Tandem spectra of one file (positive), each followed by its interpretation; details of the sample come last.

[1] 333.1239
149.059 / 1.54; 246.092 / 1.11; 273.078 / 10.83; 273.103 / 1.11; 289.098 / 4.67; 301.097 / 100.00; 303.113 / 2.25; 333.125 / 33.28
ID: C20H17N2O3+; most likely C20H16N2O3 as [M+H]+. No structure assigned. Estimated probability 0.83. Eluted at 3.3 min.
Peak formulas, by exact mass: 273.078 = C18H11NO2+•; 289.098 = C18H13N2O2+ (C2H4O lost); 301.097 = C19H13N2O2+ (CH4O lost); 333.125 = C20H17N2O3+ (precursor)

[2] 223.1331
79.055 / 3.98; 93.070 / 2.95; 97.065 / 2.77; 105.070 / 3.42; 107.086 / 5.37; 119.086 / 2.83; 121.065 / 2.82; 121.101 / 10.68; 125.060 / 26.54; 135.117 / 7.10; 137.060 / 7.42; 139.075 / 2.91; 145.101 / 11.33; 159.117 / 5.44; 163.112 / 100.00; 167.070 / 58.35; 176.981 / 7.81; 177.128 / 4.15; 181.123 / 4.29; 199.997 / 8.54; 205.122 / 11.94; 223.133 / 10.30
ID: Composition C13H19O3+; not identified further. Estimated probability 0.99. Eluted at 3.3 min.
Peak formulas, by exact mass: 107.086 = C8H11+; 121.101 = C9H13+; 125.060 = C7H9O2+ (C6H10O lost); 135.117 = C10H15+ (C3H4O3 lost); 137.060 = C8H9O2+ (C5H10O lost); 145.101 = C11H13+ (C2H6O3 lost); 159.117 = C12H15+ (CH2O2 + H2O lost); 163.112 = C11H15O+ (C2H4O2 lost); 167.070 = C9H11O3+ (C4H8 lost); 177.128 = C12H17O+ (CH2O2 lost); 181.123 = C11H17O2+ (C2H2O lost); 205.122 = C13H17O2+ (H2O lost); 223.133 = C13H19O3+ (precursor)

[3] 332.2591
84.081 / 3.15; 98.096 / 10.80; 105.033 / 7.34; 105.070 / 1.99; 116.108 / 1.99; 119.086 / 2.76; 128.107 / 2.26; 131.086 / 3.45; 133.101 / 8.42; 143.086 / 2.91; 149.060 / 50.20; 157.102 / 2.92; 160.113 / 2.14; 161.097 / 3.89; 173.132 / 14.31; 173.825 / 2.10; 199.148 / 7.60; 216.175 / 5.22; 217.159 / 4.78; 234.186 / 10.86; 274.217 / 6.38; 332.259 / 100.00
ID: C21H34NO2+; most likely C21H33NO2 as [M+H]+. No structure assigned. Estimated probability 0.77. Eluted at 3.1 min.
Peak formulas, by exact mass: 84.081 = C5H10N+; 98.096 = C6H12N+; 105.033 = C7H5O+; 119.086 = C9H11+; 128.107 = C7H14NO+; 131.086 = C10H11+; 133.101 = C10H13+; 143.086 = C11H11+; 149.060 = C9H9O2+; 157.102 = C12H13+; 160.113 = C11H14N+; 161.097 = C11H13O+; 173.132 = C13H17+; 199.148 = C15H19+; 216.175 = C15H22N+; 217.159 = C15H21O+; 234.186 = C15H24NO+ (C6H10O lost); 274.217 = C18H28NO+ (C3H6O lost); 332.259 = C21H34NO2+ (precursor)

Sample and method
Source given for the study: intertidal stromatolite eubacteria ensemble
Acquired on: Q Exactive
Preparation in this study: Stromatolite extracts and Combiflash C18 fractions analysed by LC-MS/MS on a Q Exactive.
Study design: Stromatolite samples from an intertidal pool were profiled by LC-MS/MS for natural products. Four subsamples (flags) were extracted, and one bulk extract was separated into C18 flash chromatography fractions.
Setting: intertidal pool
Title: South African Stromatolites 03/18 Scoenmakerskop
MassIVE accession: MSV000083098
